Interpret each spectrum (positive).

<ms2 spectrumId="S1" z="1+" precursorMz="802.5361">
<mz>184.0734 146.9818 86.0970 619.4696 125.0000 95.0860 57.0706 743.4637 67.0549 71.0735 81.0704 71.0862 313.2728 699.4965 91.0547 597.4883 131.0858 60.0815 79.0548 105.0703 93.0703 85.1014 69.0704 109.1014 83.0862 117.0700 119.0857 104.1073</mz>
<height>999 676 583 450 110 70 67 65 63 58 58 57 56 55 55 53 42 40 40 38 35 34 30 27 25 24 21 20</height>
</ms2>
Composition C44H78NNaO8P+; not identified further. Class: Glycerophospholipids. (p = 0.97). Elutes at 639 s.
Peak formulas, by exact mass: m/z 57.0706 C4H9+ | m/z 60.0815 C3H10N+ | m/z 67.0549 C5H7+ | m/z 71.0862 C5H11+ | m/z 81.0704 C6H9+ | m/z 86.0970 C5H12N+ | m/z 91.0547 C7H7+ | m/z 95.0860 C7H11+ | m/z 131.0858 C10H11+ | m/z 146.9818 C2H5NaO4P+ | m/z 619.4696 C32H69NaO7P+ | m/z 743.4637 C41H69NaO8P+

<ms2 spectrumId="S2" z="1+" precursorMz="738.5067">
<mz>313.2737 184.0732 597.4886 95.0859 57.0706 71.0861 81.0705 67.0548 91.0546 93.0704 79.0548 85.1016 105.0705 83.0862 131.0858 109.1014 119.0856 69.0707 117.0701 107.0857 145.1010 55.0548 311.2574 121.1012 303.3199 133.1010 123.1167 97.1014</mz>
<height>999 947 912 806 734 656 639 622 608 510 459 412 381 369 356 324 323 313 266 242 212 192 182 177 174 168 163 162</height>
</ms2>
Composition C41H73NO8P+; not identified further. Class: Glycerophospholipids. (p = 1.00). Elutes at 643 s.
Peak formulas, by exact mass: m/z 55.0548 C4H7+ | m/z 57.0706 C4H9+ | m/z 67.0548 C5H7+ | m/z 69.0707 C5H9+ | m/z 71.0861 C5H11+ | m/z 79.0548 C6H7+ | m/z 81.0705 C6H9+ | m/z 83.0862 C6H11+ | m/z 85.1016 C6H13+ | m/z 91.0546 C7H7+ | m/z 93.0704 C7H9+ | m/z 95.0859 C7H11+ | m/z 97.1014 C7H13+ | m/z 105.0705 C8H9+ | m/z 107.0857 C8H11+ | m/z 109.1014 C8H13+ | m/z 117.0701 C9H9+ | m/z 119.0856 C9H11+ | m/z 121.1012 C9H13+ | m/z 123.1167 C9H15+ | m/z 131.0858 C10H11+ | m/z 133.1010 C10H13+ | m/z 145.1010 C11H13+ | m/z 184.0732 C5H15NO4P+ | m/z 313.2737 C19H37O3+ | m/z 597.4886 C39H65O4+

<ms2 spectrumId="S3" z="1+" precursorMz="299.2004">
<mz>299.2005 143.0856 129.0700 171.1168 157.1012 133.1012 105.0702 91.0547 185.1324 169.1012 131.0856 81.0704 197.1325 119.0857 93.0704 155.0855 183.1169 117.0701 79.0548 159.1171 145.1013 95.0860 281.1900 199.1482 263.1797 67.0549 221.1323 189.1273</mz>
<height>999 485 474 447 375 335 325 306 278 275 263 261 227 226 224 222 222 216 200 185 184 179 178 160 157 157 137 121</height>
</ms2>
Composition C20H27O2+; not identified further. (p = 1.00). Elutes at 643 s.
Peak formulas, by exact mass: m/z 67.0549 C5H7+ | m/z 79.0548 C6H7+ | m/z 81.0704 C6H9+ | m/z 91.0547 C7H7+ | m/z 93.0704 C7H9+ | m/z 95.0860 C7H11+ | m/z 105.0702 C8H9+ | m/z 117.0701 C9H9+ | m/z 119.0857 C9H11+ | m/z 129.0700 C10H9+ | m/z 131.0856 C10H11+ | m/z 133.1012 C10H13+ | m/z 143.0856 C11H11+ | m/z 145.1013 C11H13+ | m/z 155.0855 C12H11+ | m/z 157.1012 C12H13+ | m/z 159.1171 C12H15+ | m/z 169.1012 C13H13+ | m/z 171.1168 C13H15+ | m/z 183.1169 C14H15+ | m/z 185.1324 C14H17+ | m/z 189.1273 C13H17O+ | m/z 197.1325 C15H17+ | m/z 199.1482 C15H19+ | m/z 221.1323 C17H17+ | m/z 263.1797 C20H23+ | m/z 281.1900 C20H25O+ | m/z 299.2005 C20H27O2+ (precursor)

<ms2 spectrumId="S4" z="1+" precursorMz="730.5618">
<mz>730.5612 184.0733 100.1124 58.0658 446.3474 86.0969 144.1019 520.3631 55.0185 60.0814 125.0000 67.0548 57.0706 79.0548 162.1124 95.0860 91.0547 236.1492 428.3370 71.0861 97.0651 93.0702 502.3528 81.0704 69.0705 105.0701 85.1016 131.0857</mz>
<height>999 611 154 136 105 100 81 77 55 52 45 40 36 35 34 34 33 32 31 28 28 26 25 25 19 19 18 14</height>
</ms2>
Fragments are those of a DGTS or DGTA betaine lipid. Mass fits DGTS 34:5, C44H75NO7, as [M+H]+. Sum composition; the individual chains are not resolved. Elutes at 644 s.
Peak formulas, by exact mass: m/z 55.0185 C3H3O+ | m/z 57.0706 C4H9+ | m/z 58.0658 C3H8N+ | m/z 67.0548 C5H7+ | m/z 71.0861 C5H11+ | m/z 79.0548 C6H7+ | m/z 81.0704 C6H9+ | m/z 91.0547 C7H7+ | m/z 93.0702 C7H9+ | m/z 95.0860 C7H11+ | m/z 97.0651 C6H9O+ | m/z 100.1124 C6H14N+ | m/z 144.1019 C7H14NO2+ | m/z 162.1124 C7H16NO3+ | m/z 236.1492 C10H22NO5+ | m/z 428.3370 C24H46NO5+ | m/z 502.3528 C30H48NO5+ | m/z 730.5612 C44H76NO7+ (precursor)

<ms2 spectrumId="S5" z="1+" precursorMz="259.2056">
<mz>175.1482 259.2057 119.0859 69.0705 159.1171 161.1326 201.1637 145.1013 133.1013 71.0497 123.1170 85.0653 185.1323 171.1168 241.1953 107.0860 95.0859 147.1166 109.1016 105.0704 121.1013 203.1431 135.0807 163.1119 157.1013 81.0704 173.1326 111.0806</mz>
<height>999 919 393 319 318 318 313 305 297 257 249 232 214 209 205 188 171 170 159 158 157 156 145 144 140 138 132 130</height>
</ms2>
Composition C18H27O+; not identified further. (p = 1.00). Elutes at 644 s.
Peak formulas, by exact mass: m/z 69.0705 C5H9+ | m/z 71.0497 C4H7O+ | m/z 81.0704 C6H9+ | m/z 85.0653 C5H9O+ | m/z 95.0859 C7H11+ | m/z 105.0704 C8H9+ | m/z 107.0860 C8H11+ | m/z 109.1016 C8H13+ | m/z 111.0806 C7H11O+ | m/z 119.0859 C9H11+ | m/z 121.1013 C9H13+ | m/z 123.1170 C9H15+ | m/z 133.1013 C10H13+ | m/z 135.0807 C9H11O+ | m/z 145.1013 C11H13+ | m/z 147.1166 C11H15+ | m/z 157.1013 C12H13+ | m/z 159.1171 C12H15+ | m/z 161.1326 C12H17+ | m/z 163.1119 C11H15O+ | m/z 171.1168 C13H15+ | m/z 173.1326 C13H17+ | m/z 175.1482 C13H19+ | m/z 185.1323 C14H17+ | m/z 201.1637 C15H21+ | m/z 203.1431 C14H19O+ | m/z 241.1953 C18H25+ | m/z 259.2057 C18H27O+ (precursor)

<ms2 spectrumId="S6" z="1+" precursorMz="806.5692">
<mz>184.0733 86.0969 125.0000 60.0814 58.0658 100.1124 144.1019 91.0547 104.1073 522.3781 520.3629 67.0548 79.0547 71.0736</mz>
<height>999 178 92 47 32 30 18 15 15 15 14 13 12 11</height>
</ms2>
phosphatidylcholine; PC 38:6; C46H80NO8P; [M+H]+. Elutes at 648 s.
Peak formulas, by exact mass: m/z 60.0814 C3H10N+ | m/z 86.0969 C5H12N+ | m/z 125.0000 C2H6O4P+ | m/z 184.0733 C5H15NO4P+

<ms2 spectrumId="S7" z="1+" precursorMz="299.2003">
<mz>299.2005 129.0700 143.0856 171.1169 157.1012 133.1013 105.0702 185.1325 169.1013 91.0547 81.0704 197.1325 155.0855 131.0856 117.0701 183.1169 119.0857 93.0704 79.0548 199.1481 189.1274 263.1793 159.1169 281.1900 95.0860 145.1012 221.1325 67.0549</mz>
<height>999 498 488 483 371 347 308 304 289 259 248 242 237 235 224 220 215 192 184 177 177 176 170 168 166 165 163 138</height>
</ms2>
Composition C20H27O2+; not identified further. (p = 1.00). Elutes at 649 s.
Peak formulas, by exact mass: m/z 67.0549 C5H7+ | m/z 79.0548 C6H7+ | m/z 81.0704 C6H9+ | m/z 91.0547 C7H7+ | m/z 93.0704 C7H9+ | m/z 95.0860 C7H11+ | m/z 105.0702 C8H9+ | m/z 117.0701 C9H9+ | m/z 119.0857 C9H11+ | m/z 129.0700 C10H9+ | m/z 131.0856 C10H11+ | m/z 133.1013 C10H13+ | m/z 143.0856 C11H11+ | m/z 145.1012 C11H13+ | m/z 155.0855 C12H11+ | m/z 157.1012 C12H13+ | m/z 159.1169 C12H15+ | m/z 169.1013 C13H13+ | m/z 171.1169 C13H15+ | m/z 183.1169 C14H15+ | m/z 185.1325 C14H17+ | m/z 189.1274 C13H17O+ | m/z 197.1325 C15H17+ | m/z 199.1481 C15H19+ | m/z 221.1325 C17H17+ | m/z 263.1793 C20H23+ | m/z 281.1900 C20H25O+ | m/z 299.2005 C20H27O2+ (precursor)

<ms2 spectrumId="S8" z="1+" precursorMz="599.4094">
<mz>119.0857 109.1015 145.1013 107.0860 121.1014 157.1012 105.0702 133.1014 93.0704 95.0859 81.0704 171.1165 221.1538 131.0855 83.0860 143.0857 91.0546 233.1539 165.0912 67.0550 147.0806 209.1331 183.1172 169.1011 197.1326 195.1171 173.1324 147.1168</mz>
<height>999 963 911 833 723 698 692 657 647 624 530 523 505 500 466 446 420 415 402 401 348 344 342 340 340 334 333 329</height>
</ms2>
Composition C40H55O4+; not identified further. Class: Prenol lipids. (p = 0.99). Elutes at 653 s.
Peak formulas, by exact mass: m/z 67.0550 C5H7+ | m/z 81.0704 C6H9+ | m/z 83.0860 C6H11+ | m/z 91.0546 C7H7+ | m/z 93.0704 C7H9+ | m/z 95.0859 C7H11+ | m/z 105.0702 C8H9+ | m/z 107.0860 C8H11+ | m/z 109.1015 C8H13+ | m/z 119.0857 C9H11+ | m/z 121.1014 C9H13+ | m/z 131.0855 C10H11+ | m/z 133.1014 C10H13+ | m/z 143.0857 C11H11+ | m/z 145.1013 C11H13+ | m/z 147.0806 C10H11O+ | m/z 147.1168 C11H15+ | m/z 157.1012 C12H13+ | m/z 165.0912 C10H13O2+ | m/z 169.1011 C13H13+ | m/z 171.1165 C13H15+ | m/z 173.1324 C13H17+ | m/z 183.1172 C14H15+ | m/z 195.1171 C15H15+ | m/z 197.1326 C15H17+ | m/z 209.1331 C16H17+ | m/z 221.1538 C14H21O2+ | m/z 233.1539 C15H21O2+

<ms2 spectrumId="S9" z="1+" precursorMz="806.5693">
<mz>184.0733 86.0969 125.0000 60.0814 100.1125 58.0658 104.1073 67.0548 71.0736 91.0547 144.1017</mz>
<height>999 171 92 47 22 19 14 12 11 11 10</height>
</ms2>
phosphatidylcholine; PC 38:6; C46H80NO8P; [M+H]+. Elutes at 654 s.
Peak formulas, by exact mass: m/z 60.0814 C3H10N+ | m/z 86.0969 C5H12N+ | m/z 125.0000 C2H6O4P+ | m/z 184.0733 C5H15NO4P+

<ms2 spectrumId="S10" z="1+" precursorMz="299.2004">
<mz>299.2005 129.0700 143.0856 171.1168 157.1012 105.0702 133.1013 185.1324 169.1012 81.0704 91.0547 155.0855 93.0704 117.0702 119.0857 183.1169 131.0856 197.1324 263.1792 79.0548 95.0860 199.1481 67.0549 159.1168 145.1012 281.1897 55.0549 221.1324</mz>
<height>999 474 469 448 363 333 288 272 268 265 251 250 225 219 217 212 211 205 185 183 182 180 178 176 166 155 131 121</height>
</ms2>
Composition C20H27O2+; not identified further. (p = 1.00). Elutes at 654 s.
Peak formulas, by exact mass: m/z 55.0549 C4H7+ | m/z 67.0549 C5H7+ | m/z 79.0548 C6H7+ | m/z 81.0704 C6H9+ | m/z 91.0547 C7H7+ | m/z 93.0704 C7H9+ | m/z 95.0860 C7H11+ | m/z 105.0702 C8H9+ | m/z 117.0702 C9H9+ | m/z 119.0857 C9H11+ | m/z 129.0700 C10H9+ | m/z 131.0856 C10H11+ | m/z 133.1013 C10H13+ | m/z 143.0856 C11H11+ | m/z 145.1012 C11H13+ | m/z 155.0855 C12H11+ | m/z 157.1012 C12H13+ | m/z 159.1168 C12H15+ | m/z 169.1012 C13H13+ | m/z 171.1168 C13H15+ | m/z 183.1169 C14H15+ | m/z 185.1324 C14H17+ | m/z 197.1324 C15H17+ | m/z 199.1481 C15H19+ | m/z 221.1324 C17H17+ | m/z 299.2005 C20H27O2+ (precursor)

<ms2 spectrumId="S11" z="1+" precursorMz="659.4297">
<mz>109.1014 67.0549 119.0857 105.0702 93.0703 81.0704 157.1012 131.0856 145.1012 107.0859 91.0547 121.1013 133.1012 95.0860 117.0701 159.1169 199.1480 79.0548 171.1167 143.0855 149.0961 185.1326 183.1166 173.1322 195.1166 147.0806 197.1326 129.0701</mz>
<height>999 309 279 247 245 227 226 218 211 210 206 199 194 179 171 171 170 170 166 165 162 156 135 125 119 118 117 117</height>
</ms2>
Putatively Fucoxanthin (C42H58O6, [M+H]+): C(=C=C1C(C)(C)CC(OC(C)=O)CC1(C)O)C(C)=CC=CC(C)=CC=CC=C(C)C=CC=C(C)C(=O)CC12OC1(C)CC(O)CC2(C)C. Elutes at 658 s.
Peak formulas, by exact mass: m/z 67.0549 C5H7+ | m/z 79.0548 C6H7+ | m/z 81.0704 C6H9+ | m/z 91.0547 C7H7+ | m/z 93.0703 C7H9+ | m/z 95.0860 C7H11+ | m/z 105.0702 C8H9+ | m/z 107.0859 C8H11+ | m/z 109.1014 C8H13+ | m/z 117.0701 C9H9+ | m/z 119.0857 C9H11+ | m/z 121.1013 C9H13+ | m/z 129.0701 C10H9+ | m/z 131.0856 C10H11+ | m/z 133.1012 C10H13+ | m/z 143.0855 C11H11+ | m/z 145.1012 C11H13+ | m/z 147.0806 C10H11O+ | m/z 149.0961 C10H13O+ | m/z 157.1012 C12H13+ | m/z 159.1169 C12H15+ | m/z 171.1167 C13H15+ | m/z 173.1322 C13H17+ | m/z 183.1166 C14H15+ | m/z 195.1166 C15H15+ | m/z 197.1326 C15H17+

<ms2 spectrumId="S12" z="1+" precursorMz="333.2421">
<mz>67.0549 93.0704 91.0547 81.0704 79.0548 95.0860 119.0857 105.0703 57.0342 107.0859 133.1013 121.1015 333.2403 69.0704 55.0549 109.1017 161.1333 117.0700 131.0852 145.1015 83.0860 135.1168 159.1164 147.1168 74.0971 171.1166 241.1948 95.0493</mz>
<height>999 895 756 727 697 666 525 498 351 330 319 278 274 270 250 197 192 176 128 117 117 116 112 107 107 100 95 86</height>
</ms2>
Composition C21H33O3+; not identified further. (p = 1.00). Elutes at 663 s.
Peak formulas, by exact mass: m/z 55.0549 C4H7+ | m/z 57.0342 C3H5O+ | m/z 67.0549 C5H7+ | m/z 69.0704 C5H9+ | m/z 79.0548 C6H7+ | m/z 81.0704 C6H9+ | m/z 83.0860 C6H11+ | m/z 91.0547 C7H7+ | m/z 93.0704 C7H9+ | m/z 95.0493 C6H7O+ | m/z 95.0860 C7H11+ | m/z 105.0703 C8H9+ | m/z 107.0859 C8H11+ | m/z 109.1017 C8H13+ | m/z 117.0700 C9H9+ | m/z 119.0857 C9H11+ | m/z 121.1015 C9H13+ | m/z 131.0852 C10H11+ | m/z 133.1013 C10H13+ | m/z 135.1168 C10H15+ | m/z 145.1015 C11H13+ | m/z 147.1168 C11H15+ | m/z 159.1164 C12H15+ | m/z 161.1333 C12H17+ | m/z 171.1166 C13H15+ | m/z 241.1948 C18H25+ | m/z 333.2403 C21H33O3+ (precursor)

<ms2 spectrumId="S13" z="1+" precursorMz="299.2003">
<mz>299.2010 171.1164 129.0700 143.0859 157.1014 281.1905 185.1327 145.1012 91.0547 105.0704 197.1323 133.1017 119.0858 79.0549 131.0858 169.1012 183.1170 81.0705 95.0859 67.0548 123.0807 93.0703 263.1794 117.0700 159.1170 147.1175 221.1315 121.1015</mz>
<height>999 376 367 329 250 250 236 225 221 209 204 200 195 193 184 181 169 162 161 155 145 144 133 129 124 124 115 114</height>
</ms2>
Composition C20H27O2+; not identified further. (p = 1.00). Elutes at 663 s.
Peak formulas, by exact mass: m/z 67.0548 C5H7+ | m/z 79.0549 C6H7+ | m/z 81.0705 C6H9+ | m/z 91.0547 C7H7+ | m/z 93.0703 C7H9+ | m/z 95.0859 C7H11+ | m/z 105.0704 C8H9+ | m/z 117.0700 C9H9+ | m/z 119.0858 C9H11+ | m/z 121.1015 C9H13+ | m/z 123.0807 C8H11O+ | m/z 129.0700 C10H9+ | m/z 131.0858 C10H11+ | m/z 133.1017 C10H13+ | m/z 143.0859 C11H11+ | m/z 145.1012 C11H13+ | m/z 147.1175 C11H15+ | m/z 157.1014 C12H13+ | m/z 159.1170 C12H15+ | m/z 169.1012 C13H13+ | m/z 171.1164 C13H15+ | m/z 183.1170 C14H15+ | m/z 185.1327 C14H17+ | m/z 197.1323 C15H17+ | m/z 263.1794 C20H23+ | m/z 281.1905 C20H25O+ | m/z 299.2010 C20H27O2+ (precursor)

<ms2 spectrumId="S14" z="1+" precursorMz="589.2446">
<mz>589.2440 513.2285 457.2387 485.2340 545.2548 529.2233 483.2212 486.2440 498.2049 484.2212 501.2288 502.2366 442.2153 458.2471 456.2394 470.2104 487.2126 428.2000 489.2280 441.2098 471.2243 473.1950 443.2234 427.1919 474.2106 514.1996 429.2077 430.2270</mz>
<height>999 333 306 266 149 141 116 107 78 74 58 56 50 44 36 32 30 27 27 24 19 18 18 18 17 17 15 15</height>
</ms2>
Not annotated. Elutes at 666 s.

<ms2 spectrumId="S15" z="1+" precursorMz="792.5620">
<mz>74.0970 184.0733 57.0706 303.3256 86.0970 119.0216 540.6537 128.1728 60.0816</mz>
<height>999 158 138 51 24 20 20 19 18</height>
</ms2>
Unassigned. Elutes at 668 s.

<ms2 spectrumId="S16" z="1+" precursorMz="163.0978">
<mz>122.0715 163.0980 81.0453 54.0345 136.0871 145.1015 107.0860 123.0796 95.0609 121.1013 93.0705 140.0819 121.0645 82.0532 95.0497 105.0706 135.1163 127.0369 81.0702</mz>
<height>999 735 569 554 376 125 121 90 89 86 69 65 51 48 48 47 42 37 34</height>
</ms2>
Composition C8H11N4+; not identified further. (p = 1.00). Elutes at 668 s.
Peak formulas, by exact mass: m/z 54.0345 C3H4N+ | m/z 81.0453 C4H5N2+ | m/z 95.0609 C5H7N2+ | m/z 122.0715 C6H8N3+ | m/z 136.0871 C7H10N3+ | m/z 163.0980 C8H11N4+ (precursor)

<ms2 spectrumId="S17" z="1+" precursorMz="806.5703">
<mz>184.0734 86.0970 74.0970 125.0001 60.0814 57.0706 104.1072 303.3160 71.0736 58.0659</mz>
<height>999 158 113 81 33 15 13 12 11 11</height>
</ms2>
Level 3: PC 38:6 | C46H80NO8P | [M+H]+. Elutes at 672 s.
Peak formulas, by exact mass: m/z 74.0970 C4H12N+ | m/z 86.0970 C5H12N+ | m/z 125.0001 C2H6O4P+ | m/z 184.0734 C5H15NO4P+

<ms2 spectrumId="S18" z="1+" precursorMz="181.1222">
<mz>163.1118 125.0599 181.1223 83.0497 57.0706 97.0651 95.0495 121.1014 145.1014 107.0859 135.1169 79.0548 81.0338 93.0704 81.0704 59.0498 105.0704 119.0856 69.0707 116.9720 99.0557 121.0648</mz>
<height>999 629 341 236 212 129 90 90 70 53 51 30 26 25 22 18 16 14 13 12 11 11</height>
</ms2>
C11H17O2+; most likely C11H16O2 as [M+H]+. No structure assigned. (p = 0.95). Elutes at 674 s.
Possible structures for C11H16O2 [M+H]+ (probability): 0.06 3-methyl-1-(7-oxabicyclo[2.2.1]heptan-2-yl)but-2-en-1-one, CC(C)=CC(=O)C1CC2CCC1O2 | 0.06 2,2-dimethyl-5,6,7,8-tetrahydro-3H-chromen-4-one, CC1(C)CC(=O)C2=C(CCCC2)O1 | 0.03 CC(C)=CC(=O)CC1CCCC1=O (in silico) | 0.85 not listed
Peak formulas, by exact mass: m/z 57.0706 C4H9+ | m/z 83.0497 C5H7O+ | m/z 95.0495 C6H7O+ | m/z 97.0651 C6H9O+ | m/z 107.0859 C8H11+ | m/z 121.1014 C9H13+ | m/z 125.0599 C7H9O2+ | m/z 135.1169 C10H15+ | m/z 145.1014 C11H13+ | m/z 163.1118 C11H15O+ | m/z 181.1223 C11H17O2+ (precursor)

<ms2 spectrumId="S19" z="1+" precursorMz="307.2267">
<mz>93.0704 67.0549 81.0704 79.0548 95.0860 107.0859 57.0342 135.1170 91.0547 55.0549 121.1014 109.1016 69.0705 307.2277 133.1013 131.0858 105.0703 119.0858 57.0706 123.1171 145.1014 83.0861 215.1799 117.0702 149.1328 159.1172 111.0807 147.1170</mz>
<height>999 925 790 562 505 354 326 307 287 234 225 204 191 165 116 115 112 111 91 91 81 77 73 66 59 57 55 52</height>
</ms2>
Composition C19H31O3+; not identified further. (p = 1.00). Elutes at 675 s.
Peak formulas, by exact mass: m/z 55.0549 C4H7+ | m/z 57.0342 C3H5O+ | m/z 57.0706 C4H9+ | m/z 67.0549 C5H7+ | m/z 69.0705 C5H9+ | m/z 79.0548 C6H7+ | m/z 81.0704 C6H9+ | m/z 83.0861 C6H11+ | m/z 91.0547 C7H7+ | m/z 93.0704 C7H9+ | m/z 95.0860 C7H11+ | m/z 105.0703 C8H9+ | m/z 107.0859 C8H11+ | m/z 109.1016 C8H13+ | m/z 111.0807 C7H11O+ | m/z 117.0702 C9H9+ | m/z 119.0858 C9H11+ | m/z 121.1014 C9H13+ | m/z 123.1171 C9H15+ | m/z 131.0858 C10H11+ | m/z 133.1013 C10H13+ | m/z 135.1170 C10H15+ | m/z 145.1014 C11H13+ | m/z 147.1170 C11H15+ | m/z 149.1328 C11H17+ | m/z 159.1172 C12H15+ | m/z 215.1799 C16H23+ | m/z 307.2277 C19H31O3+ (precursor)

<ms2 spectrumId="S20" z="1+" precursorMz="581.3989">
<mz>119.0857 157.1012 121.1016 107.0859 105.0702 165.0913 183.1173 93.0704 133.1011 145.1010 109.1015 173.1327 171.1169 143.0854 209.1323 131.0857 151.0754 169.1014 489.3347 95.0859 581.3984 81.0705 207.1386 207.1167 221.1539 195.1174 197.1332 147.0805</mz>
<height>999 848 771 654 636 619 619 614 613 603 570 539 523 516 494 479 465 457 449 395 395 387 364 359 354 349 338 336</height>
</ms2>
C40H53O3+; most likely C40H52O3 as [M+H]+. No structure assigned. (p = 0.80). Elutes at 676 s.
Peak formulas, by exact mass: m/z 81.0705 C6H9+ | m/z 93.0704 C7H9+ | m/z 95.0859 C7H11+ | m/z 105.0702 C8H9+ | m/z 107.0859 C8H11+ | m/z 109.1015 C8H13+ | m/z 119.0857 C9H11+ | m/z 121.1016 C9H13+ | m/z 131.0857 C10H11+ | m/z 133.1011 C10H13+ | m/z 143.0854 C11H11+ | m/z 145.1010 C11H13+ | m/z 147.0805 C10H11O+ | m/z 151.0754 C9H11O2+ | m/z 157.1012 C12H13+ | m/z 165.0913 C10H13O2+ | m/z 169.1014 C13H13+ | m/z 171.1169 C13H15+ | m/z 173.1327 C13H17+ | m/z 183.1173 C14H15+ | m/z 195.1174 C15H15+ | m/z 197.1332 C15H17+ | m/z 207.1167 C16H15+ | m/z 207.1386 C13H19O2+ | m/z 209.1323 C16H17+ | m/z 221.1539 C14H21O2+ | m/z 581.3984 C40H53O3+ (precursor)

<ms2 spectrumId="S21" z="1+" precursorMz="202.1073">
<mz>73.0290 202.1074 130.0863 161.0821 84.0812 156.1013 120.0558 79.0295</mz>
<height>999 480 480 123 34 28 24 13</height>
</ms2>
Composition C9H16NO4+; not identified further. (p = 0.99). Elutes at 677 s.
Peak formulas, by exact mass: m/z 73.0290 C3H5O2+ | m/z 130.0863 C6H12NO2+ | m/z 161.0821 C7H13O4+ | m/z 202.1074 C9H16NO4+ (precursor)

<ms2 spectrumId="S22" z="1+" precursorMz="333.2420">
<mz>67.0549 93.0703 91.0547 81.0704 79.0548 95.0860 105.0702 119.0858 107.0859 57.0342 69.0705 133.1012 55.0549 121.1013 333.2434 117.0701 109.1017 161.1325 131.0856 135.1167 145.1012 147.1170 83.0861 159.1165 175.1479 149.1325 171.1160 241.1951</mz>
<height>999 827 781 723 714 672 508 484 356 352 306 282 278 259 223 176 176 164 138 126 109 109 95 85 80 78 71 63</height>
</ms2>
Composition C21H33O3+; not identified further. (p = 1.00). Elutes at 679 s.
Peak formulas, by exact mass: m/z 55.0549 C4H7+ | m/z 57.0342 C3H5O+ | m/z 67.0549 C5H7+ | m/z 69.0705 C5H9+ | m/z 79.0548 C6H7+ | m/z 81.0704 C6H9+ | m/z 83.0861 C6H11+ | m/z 91.0547 C7H7+ | m/z 93.0703 C7H9+ | m/z 95.0860 C7H11+ | m/z 105.0702 C8H9+ | m/z 107.0859 C8H11+ | m/z 109.1017 C8H13+ | m/z 117.0701 C9H9+ | m/z 119.0858 C9H11+ | m/z 121.1013 C9H13+ | m/z 131.0856 C10H11+ | m/z 133.1012 C10H13+ | m/z 135.1167 C10H15+ | m/z 145.1012 C11H13+ | m/z 147.1170 C11H15+ | m/z 149.1325 C11H17+ | m/z 159.1165 C12H15+ | m/z 161.1325 C12H17+ | m/z 175.1479 C13H19+ | m/z 241.1951 C18H25+ | m/z 333.2434 C21H33O3+ (precursor)

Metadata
Source given for the study: environmental samples
Instrument: Q Exactive HF
Preparation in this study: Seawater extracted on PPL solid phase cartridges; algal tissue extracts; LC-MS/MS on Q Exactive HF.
Material: algal tissue extract
Setting: kelp forest site 1
Title: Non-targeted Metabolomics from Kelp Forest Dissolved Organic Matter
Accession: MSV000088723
